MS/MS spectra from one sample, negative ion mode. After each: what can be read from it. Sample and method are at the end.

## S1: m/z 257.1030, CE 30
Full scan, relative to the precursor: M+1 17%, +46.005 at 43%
{73.0296, 0.246} = C3H5O2- (loss of C9H12O4), {87.0086, 0.468} = C3H3O3- (loss of C9H14O3), {87.0448, 0.317} = C4H7O2- (loss of C8H10O4), {113.0594, 0.235}, {137.0605, 0.247} = C8H9O2- (loss of C4H8O4), {153.0924, 0.701} = C9H13O2- (loss of C3H4O4), {155.0727, 0.273}, {211.8766, 0.221}, {213.0833, 0.218}, {213.1134, 0.385} = C11H17O4- (loss of CO2), {257.1034, 1.000} = C12H17O6- (precursor)
Assignment: The ion is C12H17O6-. RT = 6.2 min

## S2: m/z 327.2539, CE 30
{59.0140, 0.843} = C2H3O2-, {87.0091, 0.309} = C3H3O3-, {222.0753, 0.287}, {327.2553, 1.000} = C19H35O4- (precursor)
Assignment: The ion is C19H35O4-. RT = 6.2 min

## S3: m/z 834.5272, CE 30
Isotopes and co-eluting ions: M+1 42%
{138.9788, 0.065}, {168.0428, 0.114} = C4H11NO4P-, {224.0686, 0.103} = C7H15NO5P-, {249.1871, 0.311}, {275.2010, 0.626} = C18H27O2-, {277.2171, 1.000} = C18H29O2-, {278.2200, 0.079}, {303.2343, 0.405}, {502.2918, 0.074}, {760.4882, 0.284}
Assignment: Level 3: PC 36:7 | C44H74NO8P | [M+CH3COO]-. RT = 6.3 min

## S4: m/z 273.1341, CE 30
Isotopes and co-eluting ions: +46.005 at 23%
{57.0345, 0.260} = C3H5O-, {59.0138, 0.781} = C2H3O2-, {87.0085, 0.986} = C3H3O3- (loss of C10H18O3), {127.0404, 0.136} = C6H7O3- (loss of C7H14O3), {169.0864, 0.191} = C9H13O3- (loss of C4H8O3), {213.0770, 1.000} = C10H13O5- (loss of C3H8O), {273.1356, 0.942} = C13H21O6- (precursor)
Assignment: The ion is C13H21O6-. RT = 6.3 min

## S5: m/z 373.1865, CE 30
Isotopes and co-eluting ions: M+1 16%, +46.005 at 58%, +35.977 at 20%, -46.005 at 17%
{57.0346, 0.194} = C3H5O-, {59.0137, 1.000} = C2H3O2-, {87.0090, 0.215} = C3H3O3-, {99.0452, 0.149} = C5H7O2-, {113.0600, 0.138} = C6H9O2-, {125.0963, 0.139} = C8H13O-, {258.9745, 0.144}
Assignment: The ion is C18H29O8-. RT = 6.3 min

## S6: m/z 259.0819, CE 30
{59.0140, 0.547} = C2H3O2-, {87.0086, 1.000} = C3H3O3- (loss of C8H12O4), {99.0451, 0.404} = C5H7O2- (loss of C6H8O5), {111.0826, 0.169}, {143.0714, 0.156} = C7H11O3- (loss of C4H4O4), {147.9020, 0.142}, {153.0921, 0.141} = C9H13O2- (loss of C2H2O5), {182.0832, 0.160}, {259.0854, 0.335} = C11H15O7- (precursor)
Assignment: The ion is C11H15O7-. RT = 6.2 min

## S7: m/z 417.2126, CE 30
{59.0139, 1.000} = C2H3O2-, {87.0090, 0.229} = C3H3O3-, {89.0238, 0.110} = C3H5O3-, {151.9745, 0.106}
Assignment: The ion is C20H33O9-. RT = 6.3 min

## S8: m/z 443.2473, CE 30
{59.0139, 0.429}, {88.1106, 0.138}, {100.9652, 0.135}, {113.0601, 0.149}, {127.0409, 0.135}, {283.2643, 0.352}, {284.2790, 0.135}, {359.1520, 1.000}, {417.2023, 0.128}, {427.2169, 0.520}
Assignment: No confident match or formula. RT = 6.3 min

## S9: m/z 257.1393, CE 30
{59.0139, 0.285} = C2H3O2- (loss of C11H18O3), {66.0265, 0.184}, {84.0410, 0.173}, {87.0088, 0.398} = C3H3O3- (loss of C10H18O2), {139.0757, 0.205} = C8H11O2- (loss of C5H10O3), {153.0921, 0.381} = C9H13O2- (loss of C4H8O3), {213.1133, 0.304} = C11H17O4- (loss of C2H4O), {257.1403, 1.000} = C13H21O5- (precursor)
Assignment: The ion is C13H21O5-. RT = 6.3 min

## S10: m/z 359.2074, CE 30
{57.0348, 0.096} = C3H5O-, {59.0138, 1.000} = C2H3O2-, {87.0089, 0.243} = C3H3O3-, {182.8179, 0.090}, {324.9067, 0.104}
Assignment: The ion is C18H31O7-. RT = 6.3 min

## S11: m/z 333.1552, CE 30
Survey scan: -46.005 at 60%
{57.0345, 0.345} = C3H5O-, {59.0138, 1.000} = C2H3O2-, {87.0087, 0.470} = C3H3O3-, {95.0500, 0.215} = C6H7O-, {99.0452, 0.248} = C5H7O2-, {113.0612, 0.470} = C6H9O2-, {127.0399, 0.254} = C6H7O3-, {143.0717, 0.215} = C7H11O3- (loss of C8H14O5), {326.3419, 0.211}
Assignment: The ion is C15H25O8-. RT = 6.2 min

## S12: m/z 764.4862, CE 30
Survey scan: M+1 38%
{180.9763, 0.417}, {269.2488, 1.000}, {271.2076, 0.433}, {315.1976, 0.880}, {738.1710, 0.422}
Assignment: No annotation. RT = 6.2 min

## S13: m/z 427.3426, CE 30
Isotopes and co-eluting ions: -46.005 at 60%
{51.9606, 0.279}, {58.0347, 0.276}, {59.0138, 0.691} = C2H3O2-, {61.9880, 0.346}, {65.0439, 0.306}, {75.0087, 1.000} = C2H3O3-, {87.0091, 0.354} = C3H3O3-
Assignment: The ion is C25H47O5-. This ion alone may not settle the call. RT = 6.3 min

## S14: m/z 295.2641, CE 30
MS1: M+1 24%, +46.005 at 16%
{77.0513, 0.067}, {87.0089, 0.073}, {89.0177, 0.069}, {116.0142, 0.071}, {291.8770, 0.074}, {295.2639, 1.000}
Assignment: Unknown. RT = 6.2 min

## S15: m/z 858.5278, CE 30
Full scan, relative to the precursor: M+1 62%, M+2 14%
{168.0429, 0.102} = C4H11NO4P-, {231.2132, 0.077}, {257.2287, 0.152}, {275.2015, 1.000} = C18H27O2-, {276.2069, 0.074}, {281.2491, 0.071} = C18H33O2-, {295.2270, 0.059} = C18H31O3-, {301.2174, 0.857} = C20H29O2-, {302.2220, 0.057}, {500.2798, 0.070}, {526.2928, 0.063} = C27H45NO7P-, {784.4904, 0.253} = C45H71NO8P- (loss of C3H6O2), {785.4973, 0.067}
Assignment: Fragments are those of a phosphatidylcholine. Mass fits PC 18:4_20:5, C46H74NO8P, as [M+CH3COO]-. RT = 6.2 min

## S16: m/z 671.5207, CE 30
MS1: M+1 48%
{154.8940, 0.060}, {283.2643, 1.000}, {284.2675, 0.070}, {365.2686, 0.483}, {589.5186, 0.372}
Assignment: Unknown. RT = 6.2 min

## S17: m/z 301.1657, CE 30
{59.0139, 1.000} = C2H3O2-, {78.9435, 0.219}, {87.0090, 0.414} = C3H3O3-, {87.0453, 0.276} = C4H7O2-, {99.0453, 0.332} = C5H7O2-, {301.1661, 0.463} = C15H25O6- (precursor)
Assignment: The ion is C15H25O6-. RT = 6.3 min

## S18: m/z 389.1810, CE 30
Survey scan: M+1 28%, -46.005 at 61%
{57.0341, 0.065} = C3H5O-, {59.0139, 1.000} = C2H3O2-, {87.0088, 0.125} = C3H3O3-, {97.0662, 0.064} = C6H9O-, {113.0609, 0.073} = C6H9O2-, {143.0718, 0.085} = C7H11O3-, {254.2854, 0.073}
Assignment: The ion is C18H29O9-. RT = 6.3 min

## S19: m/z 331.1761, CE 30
{57.0345, 0.081} = C3H5O-, {59.0138, 1.000} = C2H3O2-, {87.0089, 0.130} = C3H3O3-, {99.0453, 0.057} = C5H7O2-, {271.1196, 0.142} = C13H19O6- (loss of C3H8O), {321.0532, 0.058}
Assignment: The ion is C16H27O7-. RT = 6.3 min

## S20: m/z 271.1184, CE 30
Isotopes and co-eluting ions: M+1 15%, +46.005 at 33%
{57.0345, 0.239} = C3H5O-, {59.0137, 0.351} = C2H3O2-, {87.0090, 0.420} = C3H3O3- (loss of C10H16O3), {105.0516, 0.196}, {183.1035, 0.253} = C10H15O3- (loss of C3H4O3), {210.7962, 0.196}, {227.1305, 0.229}, {271.1190, 1.000} = C13H19O6- (precursor)
Assignment: The ion is C13H19O6-. RT = 6.3 min

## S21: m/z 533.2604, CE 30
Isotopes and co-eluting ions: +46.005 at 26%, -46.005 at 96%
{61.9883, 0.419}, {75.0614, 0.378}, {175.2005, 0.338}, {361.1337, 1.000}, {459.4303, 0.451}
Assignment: No confident match or formula. RT = 6.2 min

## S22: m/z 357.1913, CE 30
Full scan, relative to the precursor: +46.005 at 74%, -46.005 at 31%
{52.0269, 0.238}, {57.0348, 0.271} = C3H5O-, {59.0139, 1.000} = C2H3O2-, {87.0089, 0.382} = C3H3O3-, {143.0714, 0.279} = C7H11O3-, {235.9205, 0.243}, {295.2758, 0.266}, {324.0135, 0.270}
Assignment: The ion is C18H29O7-. RT = 6.3 min

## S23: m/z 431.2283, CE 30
{50.0058, 0.191}, {59.0138, 1.000} = C2H3O2-, {87.0089, 0.431} = C3H3O3-, {90.1207, 0.170}, {113.0613, 0.200} = C6H9O2-, {115.9466, 0.188}, {309.8088, 0.192}
Assignment: The ion is C21H35O9-. RT = 6.2 min

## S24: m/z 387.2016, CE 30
{59.0138, 1.000} = C2H3O2-, {78.0691, 0.154}, {87.0084, 0.191} = C3H3O3-, {99.0452, 0.182} = C5H7O2-, {143.0713, 0.205} = C7H11O3-, {387.2006, 0.585} = C19H31O8- (precursor)
Assignment: The ion is C19H31O8-. RT = 6.2 min

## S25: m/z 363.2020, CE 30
{57.0343, 0.386} = C3H5O-, {58.9552, 0.340}, {59.0137, 1.000} = C2H3O2-, {82.0960, 0.330}, {235.0822, 0.311} = C9H15O7- (loss of C8H16O)
Assignment: The ion is C17H31O8-. RT = 6.2 min

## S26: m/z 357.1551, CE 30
{59.0139, 1.000} = C2H3O2-, {87.0087, 0.843} = C3H3O3-, {120.9270, 0.342}, {143.0716, 0.460} = C7H11O3-
Assignment: The ion is C17H25O8-. RT = 6.2 min

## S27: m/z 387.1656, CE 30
{52.0384, 0.224}, {59.0139, 1.000} = C2H3O2-, {87.0087, 0.353} = C3H3O3-, {361.9760, 0.211}
Assignment: The ion is C18H27O9-. RT = 6.2 min

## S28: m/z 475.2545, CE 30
{59.0139, 1.000} = C2H3O2-, {97.0660, 0.389} = C6H9O-, {99.0458, 0.267} = C5H7O2-, {113.0612, 0.307} = C6H9O2-, {311.1540, 0.281}, {381.2088, 0.248}
Assignment: The ion is C23H39O10-. RT = 6.2 min

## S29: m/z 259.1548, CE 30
{57.0348, 0.221} = C3H5O-, {59.0139, 0.507} = C2H3O2-, {73.0295, 0.209} = C3H5O2- (loss of C10H18O3), {87.0086, 1.000} = C3H3O3- (loss of C10H20O2), {99.0451, 0.182} = C5H7O2- (loss of C8H16O3), {143.0351, 0.110} = C6H7O4- (loss of C7H16O), {143.0722, 0.176} = C7H11O3- (loss of C6H12O2), {148.1555, 0.128}, {155.1071, 0.165} = C9H15O2- (loss of C4H8O3), {192.8759, 0.111}, {259.1549, 0.469} = C13H23O5- (precursor)
Assignment: The ion is C13H23O5-. RT = 6.2 min

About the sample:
Species: Caenorhabditis elegans
Acquired on: Thermo Orbitrap ID-X Tribrid
Method: negative mode lipidomics, C18
Medium: NGM plates with OP50, 51 mM NaCl
Material: whole worms (day 1 adults)
Genotype: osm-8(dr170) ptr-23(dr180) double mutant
Time: day 1 adult
Sample: sample source: C.Elegans tissue
Dataset: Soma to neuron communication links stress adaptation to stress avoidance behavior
